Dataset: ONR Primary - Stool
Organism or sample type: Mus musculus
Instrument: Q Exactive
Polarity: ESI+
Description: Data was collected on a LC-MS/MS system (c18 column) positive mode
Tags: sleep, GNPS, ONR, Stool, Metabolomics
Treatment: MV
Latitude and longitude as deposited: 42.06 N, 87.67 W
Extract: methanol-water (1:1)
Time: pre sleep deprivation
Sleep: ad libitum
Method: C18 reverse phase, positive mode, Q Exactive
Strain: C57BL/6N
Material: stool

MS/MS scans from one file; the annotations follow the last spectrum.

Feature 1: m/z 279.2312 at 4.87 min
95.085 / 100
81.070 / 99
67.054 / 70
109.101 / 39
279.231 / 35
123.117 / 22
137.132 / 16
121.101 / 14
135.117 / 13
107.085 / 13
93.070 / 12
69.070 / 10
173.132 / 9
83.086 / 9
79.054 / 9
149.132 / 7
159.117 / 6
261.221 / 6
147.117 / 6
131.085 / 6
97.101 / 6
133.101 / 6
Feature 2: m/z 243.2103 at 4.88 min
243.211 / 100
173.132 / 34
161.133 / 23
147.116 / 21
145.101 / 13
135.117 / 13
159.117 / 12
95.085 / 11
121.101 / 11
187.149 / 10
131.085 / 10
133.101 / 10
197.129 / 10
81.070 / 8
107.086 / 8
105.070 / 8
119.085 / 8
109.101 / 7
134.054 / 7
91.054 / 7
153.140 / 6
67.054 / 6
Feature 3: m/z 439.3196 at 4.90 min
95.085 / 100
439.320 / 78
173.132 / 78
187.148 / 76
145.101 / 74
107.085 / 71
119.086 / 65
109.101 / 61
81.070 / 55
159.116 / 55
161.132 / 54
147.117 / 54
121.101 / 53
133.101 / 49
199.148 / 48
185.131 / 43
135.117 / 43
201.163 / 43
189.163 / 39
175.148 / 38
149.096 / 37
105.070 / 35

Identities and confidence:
1 (279.2312): Ion formula C18H31O2+; adduct and structure open. Class: Fatty Acyls.
Assigned peaks: 67.054 = C5H7+ | 69.070 = C5H9+ | 79.054 = C6H7+ | 81.070 = C6H9+ loss of C12H22O2 | 83.086 = C6H11+ loss of C12H20O2 | 93.070 = C7H9+ loss of C11H22O2 | 95.085 = C7H11+ loss of C11H20O2 | 97.101 = C7H13+ loss of C11H18O2 | 107.085 = C8H11+ loss of C10H20O2 | 109.101 = C8H13+ loss of C10H18O2 | 121.101 = C9H13+ loss of C9H18O2 | 123.117 = C9H15+ loss of C9H16O2 | 131.085 = C10H11+ loss of C8H20O2 | 133.101 = C10H13+ loss of C8H18O2 | 135.117 = C10H15+ loss of C8H16O2 | 137.132 = C10H17+ loss of C8H14O2 | 147.117 = C11H15+ loss of C7H16O2 | 149.132 = C11H17+ loss of C7H14O2 | 261.221 = C18H29O+ loss of H2O | 279.231 = C18H31O2+ precursor
2 (243.2103): Ion formula C18H27+; adduct and structure open.
Candidates for C18H28O [M+H-H2O]+, with the chance of each: CCC=CCC=CCC=CC=CC(O)CC=CCC (in silico): 0.04 | CCC=CCC=CC=CC(O)CC=CCC=CCC (in silico): 0.03 | CCC=CCC=CCC=CCC=CC=CC(O)CC (in silico): 0.03 | something else: 0.90
Assigned peaks: 67.054 = C5H7+ loss of C13H20 | 81.070 = C6H9+ loss of C12H18 | 91.054 = C7H7+ loss of C11H20 | 95.085 = C7H11+ loss of C11H16 | 105.070 = C8H9+ loss of C10H18 | 107.086 = C8H11+ loss of C10H16 | 109.101 = C8H13+ loss of C10H14 | 119.085 = C9H11+ loss of C9H16 | 121.101 = C9H13+ loss of C9H14 | 131.085 = C10H11+ loss of C8H16 | 133.101 = C10H13+ loss of C8H14 | 135.117 = C10H15+ loss of C8H12 | 145.101 = C11H13+ loss of C7H14 | 147.116 = C11H15+ loss of C7H12 | 159.117 = C12H15+ loss of C6H12 | 161.133 = C12H17+ loss of C6H10 | 173.132 = C13H17+ loss of C5H10 | 187.149 = C14H19+ loss of C4H8 | 243.211 = C18H27+ precursor
3 (439.3196): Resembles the [M+H]+ spectrum of a known compound (CC(=CCCC(C)C1CCC2(C)C3=CCC4C(C)(C)C(=O)CCC4(C)C3CCC12C)C(=O)O, m/z 455.3520); the precursor differs by -CH4. Formula C29H42O3, [M+H]+. Treat the relationship as a lead only.
Assigned peaks: 81.070 = C6H9+ | 95.085 = C7H11+ | 105.070 = C8H9+ | 107.085 = C8H11+ | 109.101 = C8H13+ | 119.086 = C9H11+ | 121.101 = C9H13+ | 133.101 = C10H13+ | 135.117 = C10H15+ | 145.101 = C11H13+ | 147.117 = C11H15+ | 149.096 = C10H13O+ | 159.116 = C12H15+ | 161.132 = C12H17+ | 173.132 = C13H17+ | 175.148 = C13H19+ | 185.131 = C14H17+ | 187.148 = C14H19+ | 189.163 = C14H21+ | 199.148 = C15H19+ | 201.163 = C15H21+ | 439.320 = C29H43O3+ precursor
